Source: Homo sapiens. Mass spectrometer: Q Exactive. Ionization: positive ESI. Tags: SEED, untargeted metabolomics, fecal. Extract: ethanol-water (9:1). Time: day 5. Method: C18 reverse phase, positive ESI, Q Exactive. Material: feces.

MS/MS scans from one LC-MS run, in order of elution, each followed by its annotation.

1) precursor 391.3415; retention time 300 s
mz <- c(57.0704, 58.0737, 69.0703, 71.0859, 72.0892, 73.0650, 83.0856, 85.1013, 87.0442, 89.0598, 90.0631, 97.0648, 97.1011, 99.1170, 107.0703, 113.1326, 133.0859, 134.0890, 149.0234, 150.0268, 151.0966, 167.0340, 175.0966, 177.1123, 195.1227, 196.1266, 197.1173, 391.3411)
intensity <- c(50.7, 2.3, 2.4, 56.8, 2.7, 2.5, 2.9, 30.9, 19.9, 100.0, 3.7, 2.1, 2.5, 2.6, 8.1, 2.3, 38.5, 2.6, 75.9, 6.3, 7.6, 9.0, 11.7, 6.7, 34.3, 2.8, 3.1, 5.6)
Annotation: Likely formula C22H46O5 ([M+H]+, ion C22H47O5+). Likely class: Organooxygen compounds. Estimated probability 0.98.
Peaks:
  57.0704 = C4H9+
  71.0859 = C5H11+
  85.1013 = C6H13+
  87.0442 = C4H7O2+
  107.0703 = C4H11O3+
  151.0966 = C6H15O4+
  175.0966 = C8H15O4+
  195.1227 = C8H19O5+
  391.3411 = precursor
Ranked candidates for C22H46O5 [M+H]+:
  2-[2-[2-(2-tetradecoxyethoxy)ethoxy]ethoxy]ethanol, CCCCCCCCCCCCCCOCCOCCOCCOCCO, p=46%
  none of these, p=54%

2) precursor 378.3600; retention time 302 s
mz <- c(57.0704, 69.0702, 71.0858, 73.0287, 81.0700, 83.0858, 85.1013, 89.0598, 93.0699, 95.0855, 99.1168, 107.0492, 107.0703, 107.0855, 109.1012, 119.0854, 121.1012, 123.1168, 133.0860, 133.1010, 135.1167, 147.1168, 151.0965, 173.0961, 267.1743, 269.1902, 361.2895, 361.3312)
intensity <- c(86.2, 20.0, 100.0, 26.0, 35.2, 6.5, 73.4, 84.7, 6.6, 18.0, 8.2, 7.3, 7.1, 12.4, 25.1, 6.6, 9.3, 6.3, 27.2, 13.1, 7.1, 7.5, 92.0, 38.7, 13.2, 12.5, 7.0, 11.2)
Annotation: Likely formula C21H44O4 ([M+NH4]+, ion C21H48NO4+). Estimated probability 0.93.
Peaks:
  57.0704 = C4H9+
  69.0702 = C5H9+
  71.0858 = C5H11+
  73.0287 = C3H5O2+
  81.0700 = C6H9+
  83.0858 = C6H11+
  85.1013 = C6H13+
  93.0699 = C7H9+
  95.0855 = C7H11+
  99.1168 = C7H15+
  107.0703 = C4H11O3+
  107.0855 = C8H11+
  109.1012 = C8H13+
  119.0854 = C9H11+
  121.1012 = C9H13+
  123.1168 = C9H15+
  133.1010 = C10H13+
  135.1167 = C10H15+
  147.1168 = C11H15+
  151.0965 = C6H15O4+
  361.3312 = C21H45O4+ (loss of NH3)
Ranked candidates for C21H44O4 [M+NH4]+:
  2-[2-(2-pentadecoxyethoxy)ethoxy]ethanol, CCCCCCCCCCCCCCCOCCOCCOCCO, p=30%
  none of these, p=70%

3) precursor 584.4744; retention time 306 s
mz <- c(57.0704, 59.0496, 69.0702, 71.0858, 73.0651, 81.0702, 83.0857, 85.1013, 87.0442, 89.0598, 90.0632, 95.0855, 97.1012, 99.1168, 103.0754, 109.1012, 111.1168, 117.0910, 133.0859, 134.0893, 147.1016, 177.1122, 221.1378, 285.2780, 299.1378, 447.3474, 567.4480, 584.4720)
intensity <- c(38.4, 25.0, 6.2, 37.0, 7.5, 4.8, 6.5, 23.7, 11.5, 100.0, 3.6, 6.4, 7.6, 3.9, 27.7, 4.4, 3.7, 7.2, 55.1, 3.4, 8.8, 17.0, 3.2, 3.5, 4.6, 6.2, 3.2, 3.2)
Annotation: Level 3: related to the [M+NH4]+ ion of Polidocanol, CCCCCCCCCCCCOCCOCCOCCOCCOCCOCCOCCOCCOCCO, with -O (-15.9949 Da). Formula C30H62O9, [M+NH4]+. The link is tentative.
Peaks:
  57.0704 = C4H9+
  69.0702 = C5H9+
  71.0858 = C5H11+
  73.0651 = C4H9O+
  83.0857 = C6H11+
  85.1013 = C6H13+
  87.0442 = C4H7O2+
  89.0598 = C4H9O2+
  97.1012 = C7H13+
  99.1168 = C7H15+
  111.1168 = C8H15+
  117.0910 = C6H13O2+
  133.0859 = C6H13O3+
  177.1122 = C8H17O4+
  221.1378 = C10H21O5+
  285.2780 = C18H37O2+
  567.4480 = C30H63O9+ (loss of NH3)
  584.4720 = precursor

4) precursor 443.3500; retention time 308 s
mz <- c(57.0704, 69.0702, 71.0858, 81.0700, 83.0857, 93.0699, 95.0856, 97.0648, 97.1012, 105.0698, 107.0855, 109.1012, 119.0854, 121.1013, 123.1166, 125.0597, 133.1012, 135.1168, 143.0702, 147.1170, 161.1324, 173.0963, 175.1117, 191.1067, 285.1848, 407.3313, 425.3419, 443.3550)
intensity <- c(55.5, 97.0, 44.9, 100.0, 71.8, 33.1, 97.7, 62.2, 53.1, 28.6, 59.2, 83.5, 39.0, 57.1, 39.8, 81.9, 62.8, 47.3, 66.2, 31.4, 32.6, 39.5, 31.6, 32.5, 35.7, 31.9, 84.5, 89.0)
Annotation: Ion formula C29H47O3+; adduct and structure open. Estimated probability 1.00.
Peaks:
  57.0704 = C4H9+
  69.0702 = C5H9+
  71.0858 = C5H11+
  81.0700 = C6H9+
  83.0857 = C6H11+
  93.0699 = C7H9+
  95.0856 = C7H11+
  97.0648 = C6H9O+
  97.1012 = C7H13+
  105.0698 = C8H9+
  107.0855 = C8H11+
  109.1012 = C8H13+
  119.0854 = C9H11+
  121.1013 = C9H13+
  123.1166 = C9H15+
  125.0597 = C7H9O2+
  133.1012 = C10H13+
  135.1168 = C10H15+
  143.0702 = C7H11O3+
  147.1170 = C11H15+
  161.1324 = C12H17+
  173.0963 = C12H13O+
  175.1117 = C12H15O+
  191.1067 = C12H15O2+
  285.1848 = C19H25O2+
  407.3313 = C29H43O+ (loss of 2 H2O)
  425.3419 = C29H45O2+ (loss of H2O)
  443.3550 = precursor

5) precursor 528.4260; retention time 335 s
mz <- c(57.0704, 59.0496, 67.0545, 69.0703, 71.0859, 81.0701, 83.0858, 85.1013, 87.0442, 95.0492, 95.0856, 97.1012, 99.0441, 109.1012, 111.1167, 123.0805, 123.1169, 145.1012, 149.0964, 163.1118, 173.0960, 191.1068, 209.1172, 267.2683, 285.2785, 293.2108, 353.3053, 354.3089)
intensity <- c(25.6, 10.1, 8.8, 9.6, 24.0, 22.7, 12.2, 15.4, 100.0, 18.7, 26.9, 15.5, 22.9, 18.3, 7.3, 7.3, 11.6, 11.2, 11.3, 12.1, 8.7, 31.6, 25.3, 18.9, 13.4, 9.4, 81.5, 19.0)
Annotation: Likely formula C30H54O6 ([M+NH4]+, ion C30H58NO6+). Estimated probability 0.95.
Peaks:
  57.0704 = C4H9+
  59.0496 = C3H7O+
  67.0545 = C5H7+
  69.0703 = C5H9+
  71.0859 = C5H11+
  81.0701 = C6H9+
  83.0858 = C6H11+
  85.1013 = C6H13+
  87.0442 = C4H7O2+
  95.0492 = C6H7O+
  95.0856 = C7H11+
  97.1012 = C7H13+
  99.0441 = C5H7O2+
  109.1012 = C8H13+
  111.1167 = C8H15+
  123.0805 = C8H11O+
  123.1169 = C9H15+
  145.1012 = C11H13+
  149.0964 = C10H13O+
  163.1118 = C11H15O+
  173.0960 = C12H13O+
  191.1068 = C12H15O2+
  209.1172 = C12H17O3+
  267.2683 = C18H35O+
  285.2785 = C18H37O2+
  353.3053 = C22H41O3+

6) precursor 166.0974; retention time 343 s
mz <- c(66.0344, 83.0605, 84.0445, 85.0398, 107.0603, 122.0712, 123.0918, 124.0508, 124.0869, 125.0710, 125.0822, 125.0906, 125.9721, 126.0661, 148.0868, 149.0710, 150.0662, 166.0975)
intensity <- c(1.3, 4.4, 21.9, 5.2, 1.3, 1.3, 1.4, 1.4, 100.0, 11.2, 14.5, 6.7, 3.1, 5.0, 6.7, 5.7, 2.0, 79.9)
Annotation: Likely formula C8H11N3O ([M+H]+, ion C8H12N3O+). Estimated probability 0.87.
Peaks:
  83.0605 = C4H7N2+ (loss of C4H5NO)
  84.0445 = C4H6NO+ (loss of C4H6N2)
  85.0398 = C3H5N2O+ (loss of C5H7N)
  124.0869 = C6H10N3+ (loss of C2H2O)
  125.0710 = C6H9N2O+ (loss of C2H3N)
  126.0661 = C5H8N3O+ (loss of C3H4)
  148.0868 = C8H10N3+ (loss of H2O)
  149.0710 = C8H9N2O+ (loss of NH3)
  166.0975 = precursor
Ranked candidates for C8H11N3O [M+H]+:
  N-(2,5-dimethylpyrimidin-4-yl)acetamide, CC(=O)Nc1nc(C)ncc1C (in silico), p=9%
  CC(=O)Nc1cnc(C)nc1C (in silico), p=4%
  CC(=O)Nc1nc(C)cnc1C (in silico), p=4%
  none of these, p=83%

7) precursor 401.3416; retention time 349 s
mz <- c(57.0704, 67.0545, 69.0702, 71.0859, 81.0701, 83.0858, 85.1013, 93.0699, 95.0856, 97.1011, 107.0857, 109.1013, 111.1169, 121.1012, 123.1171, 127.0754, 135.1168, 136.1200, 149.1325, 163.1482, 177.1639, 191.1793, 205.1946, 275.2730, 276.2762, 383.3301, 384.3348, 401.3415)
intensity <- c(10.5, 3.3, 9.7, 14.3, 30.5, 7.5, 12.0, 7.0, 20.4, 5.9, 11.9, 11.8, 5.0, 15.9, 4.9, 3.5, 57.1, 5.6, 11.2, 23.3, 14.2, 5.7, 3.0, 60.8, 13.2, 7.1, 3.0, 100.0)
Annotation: Ion formula C27H45O2+; adduct and structure open. Estimated probability 1.00.
Peaks:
  57.0704 = C4H9+
  67.0545 = C5H7+
  69.0702 = C5H9+
  71.0859 = C5H11+
  81.0701 = C6H9+
  83.0858 = C6H11+
  85.1013 = C6H13+
  93.0699 = C7H9+
  95.0856 = C7H11+
  97.1011 = C7H13+
  107.0857 = C8H11+
  109.1013 = C8H13+
  111.1169 = C8H15+
  121.1012 = C9H13+
  123.1171 = C9H15+
  127.0754 = C7H11O2+
  135.1168 = C10H15+
  149.1325 = C11H17+
  163.1482 = C12H19+
  177.1639 = C13H21+
  191.1793 = C14H23+
  205.1946 = C15H25+
  275.2730 = C20H35+
  383.3301 = C27H43O+ (loss of H2O)
  401.3415 = precursor

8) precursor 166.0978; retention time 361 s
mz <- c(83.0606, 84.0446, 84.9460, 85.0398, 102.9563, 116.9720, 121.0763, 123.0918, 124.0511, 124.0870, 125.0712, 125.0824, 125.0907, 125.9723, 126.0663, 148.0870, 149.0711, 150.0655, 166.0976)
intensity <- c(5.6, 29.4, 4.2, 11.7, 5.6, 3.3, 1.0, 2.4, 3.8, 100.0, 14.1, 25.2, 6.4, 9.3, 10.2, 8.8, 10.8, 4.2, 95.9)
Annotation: Likely formula C8H11N3O ([M+H]+, ion C8H12N3O+). Estimated probability 0.85.
Peaks:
  83.0606 = C4H7N2+ (loss of C4H5NO)
  84.0446 = C4H6NO+ (loss of C4H6N2)
  85.0398 = C3H5N2O+ (loss of C5H7N)
  124.0870 = C6H10N3+ (loss of C2H2O)
  125.0712 = C6H9N2O+ (loss of C2H3N)
  126.0663 = C5H8N3O+ (loss of C3H4)
  148.0870 = C8H10N3+ (loss of H2O)
  149.0711 = C8H9N2O+ (loss of NH3)
  150.0655 = C7H8N3O+ (loss of CH4)
  166.0976 = precursor
Ranked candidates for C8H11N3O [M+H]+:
  N-(2,5-dimethylpyrimidin-4-yl)acetamide, CC(=O)Nc1nc(C)ncc1C (in silico), p=9%
  CC(=O)Nc1cnc(C)nc1C (in silico), p=4%
  CC(=O)Nc1nc(C)cnc1C (in silico), p=4%
  none of these, p=83%

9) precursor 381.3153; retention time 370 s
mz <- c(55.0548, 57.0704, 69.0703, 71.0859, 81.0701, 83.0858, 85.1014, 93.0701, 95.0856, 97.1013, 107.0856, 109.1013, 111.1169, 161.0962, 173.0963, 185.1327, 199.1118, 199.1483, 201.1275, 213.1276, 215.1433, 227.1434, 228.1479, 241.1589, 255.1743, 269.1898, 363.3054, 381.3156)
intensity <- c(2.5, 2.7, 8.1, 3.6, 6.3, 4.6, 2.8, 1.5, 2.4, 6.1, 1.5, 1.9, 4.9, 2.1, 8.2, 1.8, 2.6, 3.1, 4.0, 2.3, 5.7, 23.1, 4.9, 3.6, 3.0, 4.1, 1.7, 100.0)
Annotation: Ion formula C27H41O+; adduct and structure open. Estimated probability 0.91.
Peaks:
  55.0548 = C4H7+
  57.0704 = C4H9+
  69.0703 = C5H9+
  71.0859 = C5H11+
  81.0701 = C6H9+
  83.0858 = C6H11+
  85.1014 = C6H13+
  93.0701 = C7H9+
  95.0856 = C7H11+
  97.1013 = C7H13+
  107.0856 = C8H11+
  109.1013 = C8H13+
  111.1169 = C8H15+
  161.0962 = C11H13O+
  173.0963 = C12H13O+
  185.1327 = C14H17+
  199.1118 = C14H15O+
  199.1483 = C15H19+
  201.1275 = C14H17O+
  213.1276 = C15H17O+
  215.1433 = C15H19O+
  227.1434 = C16H19O+
  241.1589 = C17H21O+
  255.1743 = C18H23O+
  269.1898 = C19H25O+
  363.3054 = C27H39+ (loss of H2O)
  381.3156 = precursor

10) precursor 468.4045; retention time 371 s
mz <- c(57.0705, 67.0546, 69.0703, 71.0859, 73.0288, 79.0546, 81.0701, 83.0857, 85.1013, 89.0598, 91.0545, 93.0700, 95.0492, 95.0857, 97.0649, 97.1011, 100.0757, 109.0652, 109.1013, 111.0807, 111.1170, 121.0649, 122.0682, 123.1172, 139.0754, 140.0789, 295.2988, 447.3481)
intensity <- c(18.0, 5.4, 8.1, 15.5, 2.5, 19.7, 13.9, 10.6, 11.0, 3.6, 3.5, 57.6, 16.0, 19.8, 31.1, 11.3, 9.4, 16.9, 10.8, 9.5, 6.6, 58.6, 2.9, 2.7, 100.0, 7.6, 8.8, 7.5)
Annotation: The ion is best explained as C28H54NO4+.
Peaks:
  57.0705 = C4H9+
  67.0546 = C5H7+
  69.0703 = C5H9+
  71.0859 = C5H11+
  79.0546 = C6H7+
  81.0701 = C6H9+
  83.0857 = C6H11+
  85.1013 = C6H13+
  93.0700 = C7H9+
  95.0492 = C6H7O+
  95.0857 = C7H11+
  97.0649 = C6H9O+
  97.1011 = C7H13+
  100.0757 = C5H10NO+
  109.0652 = C7H9O+
  109.1013 = C8H13+
  111.0807 = C7H11O+
  111.1170 = C8H15+
  121.0649 = C8H9O+
  139.0754 = C8H11O2+
  295.2988 = C20H39O+

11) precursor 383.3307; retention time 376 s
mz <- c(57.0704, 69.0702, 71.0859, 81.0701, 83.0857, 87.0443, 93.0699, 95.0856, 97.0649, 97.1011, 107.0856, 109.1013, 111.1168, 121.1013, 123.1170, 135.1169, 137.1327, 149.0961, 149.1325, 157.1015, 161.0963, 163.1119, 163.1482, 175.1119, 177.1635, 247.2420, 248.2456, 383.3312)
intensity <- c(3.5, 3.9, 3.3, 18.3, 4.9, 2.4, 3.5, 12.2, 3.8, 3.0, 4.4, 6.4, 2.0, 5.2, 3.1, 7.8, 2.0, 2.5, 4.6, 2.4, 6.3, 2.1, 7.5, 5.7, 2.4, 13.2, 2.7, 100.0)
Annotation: Likely formula C27H42O ([M+H]+, ion C27H43O+). Estimated probability 0.82.
Peaks:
  57.0704 = C4H9+
  69.0702 = C5H9+
  71.0859 = C5H11+
  81.0701 = C6H9+
  83.0857 = C6H11+
  93.0699 = C7H9+
  95.0856 = C7H11+
  97.0649 = C6H9O+
  97.1011 = C7H13+
  107.0856 = C8H11+
  109.1013 = C8H13+
  111.1168 = C8H15+
  121.1013 = C9H13+
  123.1170 = C9H15+
  135.1169 = C10H15+
  137.1327 = C10H17+
  149.0961 = C10H13O+
  149.1325 = C11H17+
  157.1015 = C12H13+
  161.0963 = C11H13O+
  163.1119 = C11H15O+
  163.1482 = C12H19+
  175.1119 = C12H15O+
  177.1635 = C13H21+
  247.2420 = C18H31+
  383.3312 = precursor
Ranked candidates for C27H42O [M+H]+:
  3,5-cholestadien-7-one, CC(C)CCCC(C)C1CCC2C3C(=O)C=C4C=CCCC4(C)C3CCC12C, p=20%
  CC(C)CCCC(C)C1CCC2C3=CC=C4CC(=O)CCC4(C)C3CCC21C, p=18%
  none of these, p=62%

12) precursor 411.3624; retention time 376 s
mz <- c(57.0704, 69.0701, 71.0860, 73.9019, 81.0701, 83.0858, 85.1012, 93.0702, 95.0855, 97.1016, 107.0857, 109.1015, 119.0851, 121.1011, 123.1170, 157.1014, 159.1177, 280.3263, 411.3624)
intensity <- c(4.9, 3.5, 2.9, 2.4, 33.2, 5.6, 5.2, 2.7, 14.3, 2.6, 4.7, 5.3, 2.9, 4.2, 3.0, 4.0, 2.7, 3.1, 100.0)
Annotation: Ion formula C29H47O+; adduct and structure open. Estimated probability 1.00.
Peaks:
  57.0704 = C4H9+
  69.0701 = C5H9+
  71.0860 = C5H11+
  81.0701 = C6H9+
  83.0858 = C6H11+
  85.1012 = C6H13+
  93.0702 = C7H9+
  95.0855 = C7H11+
  97.1016 = C7H13+
  107.0857 = C8H11+
  109.1015 = C8H13+
  119.0851 = C9H11+
  121.1011 = C9H13+
  123.1170 = C9H15+
  157.1014 = C12H13+
  159.1177 = C12H15+
  411.3624 = precursor

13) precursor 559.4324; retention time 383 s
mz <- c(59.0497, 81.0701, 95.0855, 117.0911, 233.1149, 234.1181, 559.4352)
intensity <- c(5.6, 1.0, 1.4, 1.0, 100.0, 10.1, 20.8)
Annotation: Unknown.

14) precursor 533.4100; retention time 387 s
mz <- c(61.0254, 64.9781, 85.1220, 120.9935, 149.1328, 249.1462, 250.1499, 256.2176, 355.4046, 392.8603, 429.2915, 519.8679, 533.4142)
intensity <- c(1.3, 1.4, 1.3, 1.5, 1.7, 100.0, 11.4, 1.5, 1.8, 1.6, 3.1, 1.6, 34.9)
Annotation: Unknown.

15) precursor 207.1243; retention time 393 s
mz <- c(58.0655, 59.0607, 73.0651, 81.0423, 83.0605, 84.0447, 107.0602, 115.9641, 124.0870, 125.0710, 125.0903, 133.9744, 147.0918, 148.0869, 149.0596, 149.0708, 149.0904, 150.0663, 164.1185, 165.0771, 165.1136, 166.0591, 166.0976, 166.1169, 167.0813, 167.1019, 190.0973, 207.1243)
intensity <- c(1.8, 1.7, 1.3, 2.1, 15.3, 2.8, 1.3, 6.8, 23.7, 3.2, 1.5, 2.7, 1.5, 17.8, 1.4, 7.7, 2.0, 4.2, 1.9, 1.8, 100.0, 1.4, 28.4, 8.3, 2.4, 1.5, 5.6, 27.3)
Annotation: Ion formula C10H15N4O+; adduct and structure open. Estimated probability 0.95.
Peaks:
  83.0605 = C4H7N2+
  124.0870 = C6H10N3+ (loss of C4H5NO)
  148.0869 = C8H10N3+ (loss of C2H5NO)
  149.0708 = C8H9N2O+ (loss of C2H6N2)
  150.0663 = C7H8N3O+ (loss of C3H7N)
  165.1136 = C8H13N4+ (loss of C2H2O)
  166.0976 = C8H12N3O+ (loss of C2H3N)
  190.0973 = C10H12N3O+ (loss of NH3)
  207.1243 = precursor

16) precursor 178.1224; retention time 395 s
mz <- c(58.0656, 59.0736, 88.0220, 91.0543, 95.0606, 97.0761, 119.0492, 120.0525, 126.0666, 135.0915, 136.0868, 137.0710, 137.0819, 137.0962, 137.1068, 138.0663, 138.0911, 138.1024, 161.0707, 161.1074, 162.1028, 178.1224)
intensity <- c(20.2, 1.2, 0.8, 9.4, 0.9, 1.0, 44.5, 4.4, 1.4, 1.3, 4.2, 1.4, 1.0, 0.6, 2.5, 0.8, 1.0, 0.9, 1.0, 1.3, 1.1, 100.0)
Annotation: Ion formula C11H16NO+; adduct and structure open. Estimated probability 1.00.
Peaks:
  58.0656 = C3H8N+
  91.0543 = C7H7+ (loss of C4H9NO)
  119.0492 = C8H7O+ (loss of C3H9N)
  178.1224 = precursor
Ranked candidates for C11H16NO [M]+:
  (2-formylphenyl)methyl-trimethylazanium, C[N+](C)(C)Cc1ccccc1C=O, p=8%
  (3-formylphenyl)methyl-trimethylazanium, C[N+](C)(C)Cc1cccc(C=O)c1, p=5%
  none of these, p=87%

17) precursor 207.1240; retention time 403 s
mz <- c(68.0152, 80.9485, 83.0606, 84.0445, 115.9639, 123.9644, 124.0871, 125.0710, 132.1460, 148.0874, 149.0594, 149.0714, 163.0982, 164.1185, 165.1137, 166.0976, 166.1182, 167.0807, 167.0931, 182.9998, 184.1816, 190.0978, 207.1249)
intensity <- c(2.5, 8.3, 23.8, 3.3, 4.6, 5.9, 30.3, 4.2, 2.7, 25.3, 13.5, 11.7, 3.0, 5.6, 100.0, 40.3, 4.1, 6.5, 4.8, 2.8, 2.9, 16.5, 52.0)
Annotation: Ion formula C10H15N4O+; adduct and structure open. Estimated probability 0.96.
Peaks:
  83.0606 = C4H7N2+
  124.0871 = C6H10N3+ (loss of C4H5NO)
  125.0710 = C6H9N2O+ (loss of C4H6N2)
  148.0874 = C8H10N3+ (loss of C2H5NO)
  149.0594 = C7H7N3O+•
  149.0714 = C8H9N2O+ (loss of C2H6N2)
  164.1185 = C9H14N3+ (loss of HNCO)
  165.1137 = C8H13N4+ (loss of C2H2O)
  166.0976 = C8H12N3O+ (loss of C2H3N)
  167.0931 = C7H11N4O+ (loss of C3H4)
  190.0978 = C10H12N3O+ (loss of NH3)
  207.1249 = precursor

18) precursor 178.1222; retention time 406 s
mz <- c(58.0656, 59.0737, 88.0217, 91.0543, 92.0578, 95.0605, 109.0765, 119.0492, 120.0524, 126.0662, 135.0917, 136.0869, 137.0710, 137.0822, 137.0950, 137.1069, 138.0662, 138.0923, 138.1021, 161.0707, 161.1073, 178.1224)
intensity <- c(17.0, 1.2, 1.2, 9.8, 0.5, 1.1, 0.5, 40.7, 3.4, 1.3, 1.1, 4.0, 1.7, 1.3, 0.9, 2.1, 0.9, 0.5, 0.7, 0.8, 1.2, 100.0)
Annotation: Ion formula C11H16NO+; adduct and structure open. Estimated probability 1.00.
Peaks:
  58.0656 = C3H8N+
  91.0543 = C7H7+ (loss of C4H9NO)
  119.0492 = C8H7O+ (loss of C3H9N)
  178.1224 = precursor
Ranked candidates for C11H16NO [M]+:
  (2-formylphenyl)methyl-trimethylazanium, C[N+](C)(C)Cc1ccccc1C=O, p=8%
  (3-formylphenyl)methyl-trimethylazanium, C[N+](C)(C)Cc1cccc(C=O)c1, p=5%
  none of these, p=87%

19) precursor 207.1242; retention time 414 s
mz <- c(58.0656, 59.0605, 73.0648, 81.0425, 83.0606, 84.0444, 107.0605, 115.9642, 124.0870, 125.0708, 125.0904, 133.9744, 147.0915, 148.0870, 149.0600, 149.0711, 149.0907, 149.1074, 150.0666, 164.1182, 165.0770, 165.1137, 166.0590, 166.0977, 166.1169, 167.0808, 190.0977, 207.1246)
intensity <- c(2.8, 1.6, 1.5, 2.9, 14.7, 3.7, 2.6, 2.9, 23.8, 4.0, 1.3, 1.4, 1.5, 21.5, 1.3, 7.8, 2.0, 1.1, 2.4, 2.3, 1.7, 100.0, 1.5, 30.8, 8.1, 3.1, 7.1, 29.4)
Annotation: Ion formula C10H15N4O+; adduct and structure open. Estimated probability 0.99.
Peaks:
  83.0606 = C4H7N2+
  124.0870 = C6H10N3+ (loss of C4H5NO)
  125.0708 = C6H9N2O+ (loss of C4H6N2)
  148.0870 = C8H10N3+ (loss of C2H5NO)
  149.0711 = C8H9N2O+ (loss of C2H6N2)
  165.1137 = C8H13N4+ (loss of C2H2O)
  166.0977 = C8H12N3O+ (loss of C2H3N)
  190.0977 = C10H12N3O+ (loss of NH3)
  207.1246 = precursor

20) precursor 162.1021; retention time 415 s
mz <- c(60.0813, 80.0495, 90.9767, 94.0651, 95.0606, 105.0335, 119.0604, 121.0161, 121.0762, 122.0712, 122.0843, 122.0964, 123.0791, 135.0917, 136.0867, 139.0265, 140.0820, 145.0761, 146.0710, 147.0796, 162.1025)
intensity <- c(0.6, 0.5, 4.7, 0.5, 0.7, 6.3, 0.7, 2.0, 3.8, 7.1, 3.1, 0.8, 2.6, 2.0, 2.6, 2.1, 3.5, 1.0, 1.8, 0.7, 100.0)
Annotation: Ion formula C9H12N3+; adduct and structure open. Estimated probability 0.96.
Peaks:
  80.0495 = C5H6N+ (loss of C4H6N2)
  94.0651 = C6H8N+ (loss of C3H4N2)
  95.0606 = C5H7N2+ (loss of C4H5N)
  119.0604 = C7H7N2+ (loss of C2H5N)
  121.0762 = C7H9N2+ (loss of C2H3N)
  122.0712 = C6H8N3+ (loss of C3H4)
  122.0843 = C7H10N2+•
  122.0964 = C8H12N+ (loss of CN2)
  123.0791 = C6H9N3+•
  135.0917 = C8H11N2+ (loss of HCN)
  136.0867 = C7H10N3+ (loss of C2H2)
  145.0761 = C9H9N2+ (loss of NH3)
  146.0710 = C8H8N3+ (loss of CH4)
  147.0796 = C8H9N3+•
  162.1025 = precursor
